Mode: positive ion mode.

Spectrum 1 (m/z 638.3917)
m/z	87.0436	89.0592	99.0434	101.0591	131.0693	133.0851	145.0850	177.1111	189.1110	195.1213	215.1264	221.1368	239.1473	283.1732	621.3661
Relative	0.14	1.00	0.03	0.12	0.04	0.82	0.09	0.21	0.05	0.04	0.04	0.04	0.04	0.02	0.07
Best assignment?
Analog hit: HO-PEG13-OH | OCCOCCOCCOCCOCCOCCOCCOCCOCCOCCOCCOCCOCCO | [M+NH4]+ | delta +30.0106 | +CH2O. Formula C27H56O15, [M+NH4]+. Treat the relationship as a lead only. It comes off at 4.2 min.
Peaks:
m/z 221.1368 C10H21O5+
m/z 177.1111 C8H17O4+
m/z 133.0851 C6H13O3+
m/z 89.0592 C4H9O2+
m/z 87.0436 C4H7O2+

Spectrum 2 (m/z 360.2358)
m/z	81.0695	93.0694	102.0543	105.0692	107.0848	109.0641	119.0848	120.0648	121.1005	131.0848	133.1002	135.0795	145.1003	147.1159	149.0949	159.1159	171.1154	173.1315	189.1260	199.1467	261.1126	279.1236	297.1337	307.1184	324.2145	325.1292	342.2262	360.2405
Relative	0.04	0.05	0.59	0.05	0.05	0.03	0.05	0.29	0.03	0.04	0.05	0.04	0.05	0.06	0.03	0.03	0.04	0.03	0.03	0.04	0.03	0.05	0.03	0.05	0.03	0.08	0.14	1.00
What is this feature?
Unassigned. It comes off at 4.2 min.

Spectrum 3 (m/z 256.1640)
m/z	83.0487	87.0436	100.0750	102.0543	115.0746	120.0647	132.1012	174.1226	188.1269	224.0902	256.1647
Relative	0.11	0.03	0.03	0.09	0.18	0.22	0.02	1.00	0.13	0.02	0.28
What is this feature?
Formula C12H21N3O3 ([M+H]+), rings plus double bonds: 4. No structure assigned. It comes off at 4.2 min.
Peaks:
m/z 256.1647 precursor
m/z 188.1269 C9H18NO3+ (C3H4N2 lost)
m/z 174.1226 C7H16N3O2+ (C5H6O lost)
m/z 120.0647 C4H10NO3+ (C8H12N2 lost)
m/z 115.0746 C6H11O2+ (C6H11N3O lost)
m/z 102.0543 C4H8NO2+ (C8H14N2O lost)
m/z 83.0487 C5H7O+ (C7H15N3O2 lost)

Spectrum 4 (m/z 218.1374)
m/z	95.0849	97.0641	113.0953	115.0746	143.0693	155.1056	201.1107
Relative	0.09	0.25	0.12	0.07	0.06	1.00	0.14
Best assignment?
Ion formula C10H20NO4+; adduct and structure open. It comes off at 4.2 min.
Peaks:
m/z 201.1107 C10H17O4+ (NH3 lost)
m/z 155.1056 C9H15O2+ (CH5NO2 lost)
m/z 143.0693 C7H11O3+ (C3H9NO lost)
m/z 115.0746 C6H11O2+ (C4H9NO2 lost)
m/z 113.0953 C7H13O+ (C3H7NO3 lost)
m/z 97.0641 C6H9O+ (C4H11NO3 lost)
m/z 95.0849 C7H11+ (C3H9NO4 lost)

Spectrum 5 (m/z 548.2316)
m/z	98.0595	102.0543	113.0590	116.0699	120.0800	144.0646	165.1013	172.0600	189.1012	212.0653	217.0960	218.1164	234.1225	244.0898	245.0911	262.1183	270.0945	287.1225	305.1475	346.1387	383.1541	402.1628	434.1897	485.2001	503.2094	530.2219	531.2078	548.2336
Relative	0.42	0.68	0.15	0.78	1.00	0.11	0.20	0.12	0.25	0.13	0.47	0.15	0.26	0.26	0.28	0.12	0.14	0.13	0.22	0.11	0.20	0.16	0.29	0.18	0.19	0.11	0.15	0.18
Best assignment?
Likely formula C25H33N5O9 ([M+H]+, ion C25H34N5O9+). It comes off at 4.2 min.
Peaks:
m/z 548.2336 precursor
m/z 530.2219 C25H32N5O8+ (H2O lost)
m/z 503.2094 C24H31N4O8+ (CH3NO lost)
m/z 485.2001 C24H29N4O7+ (CH5NO2 lost)
m/z 434.1897 C21H28N3O7+ (C4H6N2O2 lost)
m/z 402.1628 C20H24N3O6+ (C5H10N2O3 lost)
m/z 383.1541 C16H23N4O7+ (C9H11NO2 lost)
m/z 346.1387 C19H22O6+•
m/z 305.1475 C16H21N2O4+
m/z 287.1225 C12H19N2O6+
m/z 262.1183 C15H18O4+•
m/z 245.0911 C13H13N2O3+
m/z 234.1225 C12H16N3O2+
m/z 218.1164 C13H16NO2+
m/z 217.0960 C12H13N2O2+
m/z 212.0653 C8H10N3O4+
m/z 189.1012 C11H13N2O+
m/z 165.1013 C9H13N2O+
m/z 144.0646 C6H10NO3+
m/z 120.0800 C8H10N+
m/z 116.0699 C5H10NO2+
m/z 113.0590 C6H9O2+
m/z 102.0543 C4H8NO2+
m/z 98.0595 C5H8NO+

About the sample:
Source given for the study: environmental samples
Mass spectrometer: Q Exactive
Setting: BEAST 2018 mesocosm experiment
Extract: PPL solid-phase extraction
Material: seawater dissolved organic matter
Bloom: 3
Dataset: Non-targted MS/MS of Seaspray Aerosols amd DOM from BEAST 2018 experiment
